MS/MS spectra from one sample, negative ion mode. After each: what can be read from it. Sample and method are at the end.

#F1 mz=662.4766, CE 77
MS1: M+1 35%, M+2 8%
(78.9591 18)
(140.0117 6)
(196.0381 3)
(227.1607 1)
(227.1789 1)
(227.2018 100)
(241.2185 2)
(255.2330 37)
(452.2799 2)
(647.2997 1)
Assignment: Head-group and chain ions give phosphatidylethanolamine: PE 14:0_16:0, C35H70NO8P, [M-H]-. RT = 3.0 min.
Fragment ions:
- 255.2330 C16H31O2-
- 227.2018 C14H27O2-
- 140.0117 C2H7NO4P-
- 78.9591 O3P-

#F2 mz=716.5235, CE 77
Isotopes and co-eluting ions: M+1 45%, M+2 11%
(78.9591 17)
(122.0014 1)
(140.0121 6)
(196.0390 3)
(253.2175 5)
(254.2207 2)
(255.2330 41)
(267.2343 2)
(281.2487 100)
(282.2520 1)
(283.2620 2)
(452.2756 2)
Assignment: PE 16:0_18:1, C39H76NO8P, [M-H]-; phosphatidylethanolamine by its class-specific fragments. Double-bond positions are not determined. RT = 3.0 min.
Fragment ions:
- 281.2487 C18H33O2-
- 255.2330 C16H31O2-
- 253.2175 C16H29O2-
- 140.0121 C2H7NO4P-
- 78.9591 O3P-

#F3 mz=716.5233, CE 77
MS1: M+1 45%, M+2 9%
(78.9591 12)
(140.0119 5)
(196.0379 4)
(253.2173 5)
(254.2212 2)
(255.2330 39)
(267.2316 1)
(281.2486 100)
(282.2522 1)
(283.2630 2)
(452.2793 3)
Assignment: [M-H]- of PE 16:0_18:1, C39H76NO8P (rule-based lipid annotation). Chain lengths come from the fragments; sn-positions and double-bond positions are open. RT = 3.0 min.
Fragment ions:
- 281.2486 C18H33O2-
- 255.2330 C16H31O2-
- 253.2173 C16H29O2-
- 140.0119 C2H7NO4P-
- 78.9591 O3P-

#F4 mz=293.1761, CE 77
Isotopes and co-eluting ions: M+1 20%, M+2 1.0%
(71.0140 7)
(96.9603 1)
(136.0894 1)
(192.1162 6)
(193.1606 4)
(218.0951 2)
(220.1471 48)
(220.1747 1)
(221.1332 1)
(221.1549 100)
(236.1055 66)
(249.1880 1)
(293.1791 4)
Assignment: Unassigned. RT = 3.0 min

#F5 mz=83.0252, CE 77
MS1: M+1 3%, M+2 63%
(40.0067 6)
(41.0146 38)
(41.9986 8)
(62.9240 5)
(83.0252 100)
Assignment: Likely formula C3H4N2O ([M-H]-, ion C3H3N2O-). Estimated probability 0.95. RT = 3.0 min.
Fragment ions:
- 83.0252 C3H3N2O- precursor
- 41.9986 CNO- (C2H3N lost)
Possible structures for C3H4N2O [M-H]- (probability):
- N-cyanoacetamide, CC(=O)NC#N 0.24
- not listed 0.76

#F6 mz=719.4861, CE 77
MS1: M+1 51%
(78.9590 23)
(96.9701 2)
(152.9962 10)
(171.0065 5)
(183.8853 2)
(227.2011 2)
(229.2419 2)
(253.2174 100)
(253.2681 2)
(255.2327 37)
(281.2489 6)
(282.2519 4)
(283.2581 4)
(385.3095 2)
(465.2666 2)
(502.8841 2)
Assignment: phosphatidylglycerol (or its isomer BMP); PG 16:0_16:1; C38H73O10P; [M-H]-. RT = 3.1 min.
Fragment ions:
- 281.2489 C18H33O2-
- 255.2327 C16H31O2-
- 253.2174 C16H29O2-
- 171.0065 C3H8O6P-
- 152.9962 C3H6O5P-
- 78.9590 O3P-

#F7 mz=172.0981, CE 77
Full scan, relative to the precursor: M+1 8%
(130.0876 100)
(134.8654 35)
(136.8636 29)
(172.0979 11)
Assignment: Likely formula C8H15NO3 ([M-H]-, ion C8H14NO3-). Class: Carboxylic acids and derivatives. Estimated probability 0.97. RT = 3.0 min.
Fragment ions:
- 172.0979 C8H14NO3- precursor
- 130.0876 C6H12NO2- (C2H2O lost)
Possible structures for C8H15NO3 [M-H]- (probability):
- N-acetyl-l-leucine, CC(=O)NC(CC(C)C)C(=O)O 0.30
- N-Acetyl-allo-isoleucine, CCC(C)C(NC(C)=O)C(=O)O 0.07
- 6-Acetamidohexanoic acid, CC(=O)NCCCCCC(=O)O 0.04
- N-acetyl-d-norleucine, CCCCC(NC(C)=O)C(=O)O 0.04
- not listed 0.55

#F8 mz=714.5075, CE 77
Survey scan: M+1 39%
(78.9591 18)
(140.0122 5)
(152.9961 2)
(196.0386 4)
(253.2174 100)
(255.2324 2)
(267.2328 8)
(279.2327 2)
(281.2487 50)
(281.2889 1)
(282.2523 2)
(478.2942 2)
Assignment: Level 3: PE 16:1_18:1 | C39H74NO8P | [M-H]-. Chain lengths come from the fragments; sn-positions and double-bond positions are open. RT = 3.0 min.
Fragment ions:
- 281.2487 C18H33O2-
- 267.2328 C17H31O2-
- 253.2174 C16H29O2-
- 140.0122 C2H7NO4P-
- 78.9591 O3P-

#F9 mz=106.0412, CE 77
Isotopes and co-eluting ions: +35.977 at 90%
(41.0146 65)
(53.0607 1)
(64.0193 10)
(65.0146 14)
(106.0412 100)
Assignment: Likely formula C5H5N3 ([M-H]-, ion C5H4N3-). Estimated probability 0.90. RT = 3.1 min.
Fragment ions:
- 106.0412 C5H4N3- precursor
- 65.0146 C3HN2- (C2H3N lost)
- 64.0193 C4H2N- (CH2N2 lost)
Possible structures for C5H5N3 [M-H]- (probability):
- 5-ethynyl-1H-imidazol-2-amine, C#Cc1cnc(N)[nH]1 0.11
- CC(CC#N)=NC#N (in silico) 0.04
- not listed 0.85

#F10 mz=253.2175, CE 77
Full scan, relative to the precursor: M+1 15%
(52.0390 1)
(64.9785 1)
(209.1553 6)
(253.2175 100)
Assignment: Composition C16H29O2-; not identified further. May be an in-source fragment. Estimated probability 1.00. RT = 3.0 min.
Fragment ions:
- 253.2175 C16H29O2- precursor
- 209.1553 C13H21O2- (C3H8 lost)

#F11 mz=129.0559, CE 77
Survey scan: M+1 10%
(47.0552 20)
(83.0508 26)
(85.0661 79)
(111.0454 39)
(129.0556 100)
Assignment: Composition C6H9O3-; not identified further. Estimated probability 1.00. RT = 3.0 min.
Fragment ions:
- 129.0556 C6H9O3- precursor
- 111.0454 C6H7O2- (H2O lost)
- 85.0661 C5H9O- (CO2 lost)
- 83.0508 C5H7O- (CH2O2 lost)

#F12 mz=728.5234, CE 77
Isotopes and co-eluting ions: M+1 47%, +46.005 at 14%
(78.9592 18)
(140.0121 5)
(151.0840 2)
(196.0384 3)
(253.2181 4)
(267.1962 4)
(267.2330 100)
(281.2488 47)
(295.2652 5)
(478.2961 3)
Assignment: Fragments are those of a phosphatidylethanolamine. Mass fits PE 17:1_18:1, C40H76NO8P, as [M-H]-. RT = 3.1 min.
Fragment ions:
- 295.2652 C19H35O2-
- 281.2488 C18H33O2-
- 267.2330 C17H31O2-
- 253.2181 C16H29O2-
- 140.0121 C2H7NO4P-
- 78.9592 O3P-

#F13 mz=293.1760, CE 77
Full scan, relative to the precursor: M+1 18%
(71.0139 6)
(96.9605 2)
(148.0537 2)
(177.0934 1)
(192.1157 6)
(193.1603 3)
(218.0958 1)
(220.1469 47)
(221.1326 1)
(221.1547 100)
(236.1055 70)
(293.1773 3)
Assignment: No annotation. RT = 3.1 min

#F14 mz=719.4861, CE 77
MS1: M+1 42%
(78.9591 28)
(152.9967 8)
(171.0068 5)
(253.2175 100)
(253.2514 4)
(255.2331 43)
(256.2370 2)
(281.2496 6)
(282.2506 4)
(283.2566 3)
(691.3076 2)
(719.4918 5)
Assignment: [M-H]- of PG 16:0_16:1, C38H73O10P (rule-based lipid annotation). RT = 3.0 min.
Fragment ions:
- 719.4918 C38H72O10P- precursor
- 281.2496 C18H33O2-
- 255.2331 C16H31O2-
- 253.2175 C16H29O2-
- 171.0068 C3H8O6P-
- 152.9967 C3H6O5P-
- 78.9591 O3P-

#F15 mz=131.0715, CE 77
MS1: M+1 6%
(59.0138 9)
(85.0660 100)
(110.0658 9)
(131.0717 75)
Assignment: Composition C6H11O3-; not identified further. Estimated probability 1.00. RT = 3.0 min.
Fragment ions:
- 131.0717 C6H11O3- precursor
- 85.0660 C5H9O- (CH2O2 lost)
- 59.0138 C2H3O2- (C4H8O lost)

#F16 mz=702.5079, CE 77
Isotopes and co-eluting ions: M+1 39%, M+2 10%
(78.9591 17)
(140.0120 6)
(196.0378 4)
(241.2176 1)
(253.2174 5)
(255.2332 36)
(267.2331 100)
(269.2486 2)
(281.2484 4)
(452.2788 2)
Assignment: Level 3: PE 16:0_17:1 | C38H74NO8P | [M-H]-. Double-bond positions are not determined. RT = 3.0 min.
Fragment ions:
- 267.2331 C17H31O2-
- 255.2332 C16H31O2-
- 253.2174 C16H29O2-
- 140.0120 C2H7NO4P-
- 78.9591 O3P-

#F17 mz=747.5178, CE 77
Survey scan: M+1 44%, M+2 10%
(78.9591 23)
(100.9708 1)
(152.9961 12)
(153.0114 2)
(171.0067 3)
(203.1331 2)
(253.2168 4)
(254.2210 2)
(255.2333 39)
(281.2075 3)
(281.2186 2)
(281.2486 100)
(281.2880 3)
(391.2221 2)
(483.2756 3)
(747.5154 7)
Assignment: PG 16:0_18:1, C40H77O10P, [M-H]-; phosphatidylglycerol (or its isomer BMP) by its class-specific fragments. RT = 3.1 min.
Fragment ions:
- 747.5154 C40H76O10P- precursor
- 281.2486 C18H33O2-
- 255.2333 C16H31O2-
- 152.9961 C3H6O5P-
- 78.9591 O3P-

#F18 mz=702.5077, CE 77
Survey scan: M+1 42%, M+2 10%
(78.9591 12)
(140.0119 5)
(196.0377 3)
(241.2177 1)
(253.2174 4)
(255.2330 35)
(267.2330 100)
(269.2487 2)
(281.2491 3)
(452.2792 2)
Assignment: phosphatidylethanolamine; PE 16:0_17:1; C38H74NO8P; [M-H]-. Chain lengths come from the fragments; sn-positions and double-bond positions are open. RT = 3.1 min.
Fragment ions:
- 267.2330 C17H31O2-
- 255.2330 C16H31O2-
- 253.2174 C16H29O2-
- 140.0119 C2H7NO4P-
- 78.9591 O3P-

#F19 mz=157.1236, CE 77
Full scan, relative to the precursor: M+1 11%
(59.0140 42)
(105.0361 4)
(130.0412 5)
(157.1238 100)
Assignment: Likely formula C9H18O2 ([M-H]-, ion C9H17O2-). Estimated probability 0.90. RT = 3.0 min.
Fragment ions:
- 157.1238 C9H17O2- precursor
- 59.0140 C2H3O2- (C7H14 lost)
Possible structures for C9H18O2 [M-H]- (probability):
- Heptyl acetate, CCCCCCCOC(C)=O 0.35
- not listed 0.65

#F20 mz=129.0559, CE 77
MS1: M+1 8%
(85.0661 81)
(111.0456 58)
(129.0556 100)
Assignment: Composition C6H9O3-; not identified further. Estimated probability 1.00. RT = 3.1 min.
Fragment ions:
- 129.0556 C6H9O3- precursor
- 111.0456 C6H7O2- (H2O lost)
- 85.0661 C5H9O- (CO2 lost)

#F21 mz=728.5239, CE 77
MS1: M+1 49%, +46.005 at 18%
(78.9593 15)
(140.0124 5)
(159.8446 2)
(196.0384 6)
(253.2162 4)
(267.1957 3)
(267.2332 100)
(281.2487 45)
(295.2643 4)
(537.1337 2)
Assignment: [M-H]- of PE 17:1_18:1, C40H76NO8P (rule-based lipid annotation). Double-bond positions are not determined. RT = 3.0 min.
Fragment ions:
- 295.2643 C19H35O2-
- 281.2487 C18H33O2-
- 267.2332 C17H31O2-
- 196.0384 C5H11NO5P-
- 140.0124 C2H7NO4P-
- 78.9593 O3P-

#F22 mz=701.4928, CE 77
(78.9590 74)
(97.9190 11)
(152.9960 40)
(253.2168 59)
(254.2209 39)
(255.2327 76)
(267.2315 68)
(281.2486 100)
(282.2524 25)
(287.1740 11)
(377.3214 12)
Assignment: Unknown. RT = 3.1 min

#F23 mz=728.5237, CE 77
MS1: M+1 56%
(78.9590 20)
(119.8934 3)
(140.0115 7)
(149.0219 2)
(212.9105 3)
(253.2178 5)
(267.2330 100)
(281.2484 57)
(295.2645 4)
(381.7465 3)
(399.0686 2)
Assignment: phosphatidylethanolamine; PE 17:1_18:1; C40H76NO8P; [M-H]-. RT = 3.0 min.
Fragment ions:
- 295.2645 C19H35O2-
- 281.2484 C18H33O2-
- 267.2330 C17H31O2-
- 253.2178 C16H29O2-
- 140.0115 C2H7NO4P-
- 78.9590 O3P-

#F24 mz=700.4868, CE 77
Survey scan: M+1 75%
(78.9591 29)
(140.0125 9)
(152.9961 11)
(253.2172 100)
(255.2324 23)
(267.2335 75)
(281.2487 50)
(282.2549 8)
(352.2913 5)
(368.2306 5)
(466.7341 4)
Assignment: No annotation. RT = 3.0 min

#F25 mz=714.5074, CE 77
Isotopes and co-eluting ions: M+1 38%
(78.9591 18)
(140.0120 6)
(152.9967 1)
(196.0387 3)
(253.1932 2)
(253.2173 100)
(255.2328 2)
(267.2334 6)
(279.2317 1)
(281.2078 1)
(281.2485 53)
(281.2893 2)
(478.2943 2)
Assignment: [M-H]- of PE 16:1_18:1, C39H74NO8P (rule-based lipid annotation). RT = 3.1 min.
Fragment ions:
- 281.2485 C18H33O2-
- 267.2334 C17H31O2-
- 253.2173 C16H29O2-
- 140.0120 C2H7NO4P-
- 78.9591 O3P-

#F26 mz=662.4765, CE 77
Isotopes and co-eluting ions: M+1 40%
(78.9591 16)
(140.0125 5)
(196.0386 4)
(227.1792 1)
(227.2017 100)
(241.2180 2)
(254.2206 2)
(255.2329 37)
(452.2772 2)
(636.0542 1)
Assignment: Level 3: PE 14:0_16:0 | C35H70NO8P | [M-H]-. Branching and the place of the chain on the backbone are not determined. RT = 3.0 min.
Fragment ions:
- 255.2329 C16H31O2-
- 227.2017 C14H27O2-
- 140.0125 C2H7NO4P-
- 78.9591 O3P-

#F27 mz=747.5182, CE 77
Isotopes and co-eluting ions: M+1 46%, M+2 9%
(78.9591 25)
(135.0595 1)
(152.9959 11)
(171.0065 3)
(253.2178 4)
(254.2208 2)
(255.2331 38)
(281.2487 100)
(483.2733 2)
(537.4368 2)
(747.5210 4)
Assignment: PG 16:0_18:1, C40H77O10P, [M-H]-; phosphatidylglycerol (or its isomer BMP) by its class-specific fragments. Chain lengths come from the fragments; sn-positions and double-bond positions are open. RT = 3.0 min.
Fragment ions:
- 747.5210 C40H76O10P- precursor
- 281.2487 C18H33O2-
- 255.2331 C16H31O2-
- 152.9959 C3H6O5P-
- 78.9591 O3P-

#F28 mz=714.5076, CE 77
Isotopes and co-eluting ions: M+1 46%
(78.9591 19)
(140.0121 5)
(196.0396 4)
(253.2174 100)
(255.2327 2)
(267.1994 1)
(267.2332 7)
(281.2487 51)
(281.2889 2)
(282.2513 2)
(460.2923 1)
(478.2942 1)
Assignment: Level 3: PE 16:1_18:1 | C39H74NO8P | [M-H]-. RT = 3.0 min.
Fragment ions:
- 281.2487 C18H33O2-
- 267.2332 C17H31O2-
- 253.2174 C16H29O2-
- 140.0121 C2H7NO4P-
- 78.9591 O3P-

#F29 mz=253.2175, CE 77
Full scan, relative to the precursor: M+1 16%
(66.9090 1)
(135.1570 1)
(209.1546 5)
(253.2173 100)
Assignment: Composition C16H29O2-; not identified further. May be an in-source fragment. Estimated probability 1.00. RT = 3.1 min.
Fragment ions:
- 253.2173 C16H29O2- precursor
- 209.1546 C13H21O2- (C3H8 lost)

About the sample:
Species: Escherichia coli
Instrument: Thermo Orbitrap Exploris 240
Strain: clinical isolate
Material: bacterial cell pellet
Time: 2 h
Dose: 4x MIC
Project: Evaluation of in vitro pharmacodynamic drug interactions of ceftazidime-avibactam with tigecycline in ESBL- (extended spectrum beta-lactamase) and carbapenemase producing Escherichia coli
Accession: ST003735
